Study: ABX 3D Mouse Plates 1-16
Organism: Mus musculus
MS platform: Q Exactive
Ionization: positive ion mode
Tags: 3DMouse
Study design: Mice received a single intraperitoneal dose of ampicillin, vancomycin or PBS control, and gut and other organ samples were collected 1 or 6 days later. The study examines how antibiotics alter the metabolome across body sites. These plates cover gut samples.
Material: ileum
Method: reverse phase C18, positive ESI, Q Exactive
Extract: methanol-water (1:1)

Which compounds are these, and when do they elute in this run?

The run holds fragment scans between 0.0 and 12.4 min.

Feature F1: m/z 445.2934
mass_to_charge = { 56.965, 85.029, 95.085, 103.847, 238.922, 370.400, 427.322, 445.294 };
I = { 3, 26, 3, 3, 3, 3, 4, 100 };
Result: Ion formula C25H42NaO5+; adduct and structure open. Another ion of the same compound would help confirm this. RT = 5.5 min.
Peaks: 445.294 precursor | 95.085 C7H11+ | 85.029 C4H5O2+

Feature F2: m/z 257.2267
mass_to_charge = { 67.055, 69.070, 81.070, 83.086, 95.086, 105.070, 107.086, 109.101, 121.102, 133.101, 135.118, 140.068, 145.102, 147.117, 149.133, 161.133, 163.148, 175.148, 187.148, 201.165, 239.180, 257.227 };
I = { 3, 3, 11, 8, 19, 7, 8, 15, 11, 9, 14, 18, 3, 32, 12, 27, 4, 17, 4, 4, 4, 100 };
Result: Ion formula C19H29+; adduct and structure open. Class: Steroids and steroid derivatives. RT = 5.7 min.
Peaks: 257.227 precursor | 201.165 C15H21+ loss of C4H8 | 187.148 C14H19+ loss of C5H10 | 175.148 C13H19+ loss of C6H10 | 163.148 C12H19+ loss of C7H10 | 161.133 C12H17+ loss of C7H12 | 149.133 C11H17+ loss of C8H12 | 147.117 C11H15+ loss of C8H14 | 145.102 C11H13+ loss of C8H16 | 135.118 C10H15+ loss of C9H14 | 133.101 C10H13+ loss of C9H16 | 121.102 C9H13+ loss of C10H16 | 109.101 C8H13+ loss of C11H16 | 107.086 C8H11+ loss of C11H18 | 105.070 C8H9+ loss of C11H20 | 95.086 C7H11+ loss of C12H18 | 83.086 C6H11+ loss of C13H18 | 81.070 C6H9+ loss of C13H20 | 69.070 C5H9+ loss of C14H20 | 67.055 C5H7+ loss of C14H22
Chance of each structure: 17% Androstane-3,17-diol, CC12CCC3C(CCC4CC(O)CCC43C)C1CCC2O as [M+H-2H2O]+ | 9% CC12CCCC1C1CC=C3CC(O)CCC3(C)C1CC2 as [M+H-H2O]+ | 9% CC12CCCC=C1CCC1C2CCC2(C)C(O)CCC12 as [M+H-H2O]+ | 65% something else

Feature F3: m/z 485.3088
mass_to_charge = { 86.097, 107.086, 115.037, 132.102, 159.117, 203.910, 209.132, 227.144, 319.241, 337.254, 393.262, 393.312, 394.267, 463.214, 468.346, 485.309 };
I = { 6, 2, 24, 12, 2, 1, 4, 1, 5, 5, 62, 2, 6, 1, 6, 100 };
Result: Ion formula C24H46NaO8+; adduct and structure open. RT = 5.2 min.
Peaks: 485.309 precursor | 393.262 C21H38NaO5+ loss of C3H8O3 | 209.132 C16H17+ | 115.037 C3H8NaO3+

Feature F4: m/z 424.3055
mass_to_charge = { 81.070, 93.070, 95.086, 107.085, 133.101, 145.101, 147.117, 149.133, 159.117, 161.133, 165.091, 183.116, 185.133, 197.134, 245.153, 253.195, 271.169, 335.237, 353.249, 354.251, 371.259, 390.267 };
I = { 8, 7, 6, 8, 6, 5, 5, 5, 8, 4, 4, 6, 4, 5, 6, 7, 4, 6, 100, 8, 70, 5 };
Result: Ion formula C24H42NO5+; adduct and structure open. Class: Steroids and steroid derivatives. RT = 4.8 min.
Peaks: 371.259 C24H35O3+ loss of 2 H2O + NH3 | 353.249 C24H33O2+ loss of H9NO3 | 335.237 C24H31O+ loss of H11NO4 | 197.134 C15H17+ | 185.133 C14H17+ | 165.091 C10H13O2+ | 161.133 C12H17+ | 159.117 C12H15+ | 149.133 C11H17+ | 147.117 C11H15+ | 145.101 C11H13+ | 133.101 C10H13+ | 107.085 C8H11+ | 95.086 C7H11+ | 93.070 C7H9+ | 81.070 C6H9+

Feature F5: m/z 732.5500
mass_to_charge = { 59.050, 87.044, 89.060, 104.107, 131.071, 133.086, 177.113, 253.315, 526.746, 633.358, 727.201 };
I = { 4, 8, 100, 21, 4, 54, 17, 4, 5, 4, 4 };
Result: Ion formula C36H78NO13+; adduct and structure open. Class: Organooxygen compounds. RT = 6.9 min.
Peaks: 177.113 C8H17O4+ | 133.086 C6H13O3+ | 89.060 C4H9O2+ | 87.044 C4H7O2+ | 59.050 C3H7O+

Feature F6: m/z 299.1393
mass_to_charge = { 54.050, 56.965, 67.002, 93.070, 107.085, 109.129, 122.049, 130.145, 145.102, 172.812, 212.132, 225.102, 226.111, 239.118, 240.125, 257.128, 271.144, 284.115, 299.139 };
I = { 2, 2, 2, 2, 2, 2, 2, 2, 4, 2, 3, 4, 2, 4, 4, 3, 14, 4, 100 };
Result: Best ion formula, uncertain: C17H19N2O3+. RT = 5.2 min.
Peaks: 299.139 precursor | 284.115 C16H16N2O3+• | 271.144 C16H19N2O2+ loss of CO | 257.128 C15H17N2O2+ loss of C2H2O | 240.125 C15H16N2O+• | 239.118 C15H15N2O+ loss of C2H4O2 | 226.111 C14H14N2O+• | 225.102 C14H13N2O+ loss of C3H6O2 | 212.132 C14H16N2+• | 145.102 C11H13+ loss of C6H6N2O3 | 107.085 C8H11+ loss of C9H8N2O3 | 93.070 C7H9+

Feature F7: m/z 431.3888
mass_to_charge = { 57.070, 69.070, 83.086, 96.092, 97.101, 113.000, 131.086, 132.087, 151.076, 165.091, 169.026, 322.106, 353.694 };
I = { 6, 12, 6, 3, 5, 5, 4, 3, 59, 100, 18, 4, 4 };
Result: Ion formula C29H51O2+; adduct and structure open. Class: Prenol lipids. RT = 7.5 min.
Peaks: 165.091 C10H13O2+ | 151.076 C9H11O2+ | 97.101 C7H13+ | 83.086 C6H11+ | 69.070 C5H9+ | 57.070 C4H9+
Chance of each structure for C29H50O2 [M+H]+: 8% alpha-Tocopherol, Cc1c(C)c2c(c(C)c1O)CCC(C)(CCCC(C)CCCC(C)CCCC(C)C)O2 | 4% CCc1c(O)cc(C)c2c1CCC(C)(CCCC(C)CCCC(C)CCCC(C)C)O2 | 3% CC1=C(C)C(=O)C(CCC(C)(C)CCCC(C)CCCC(C)CCCC(C)C)=CC1=O (in silico) | 85% something else
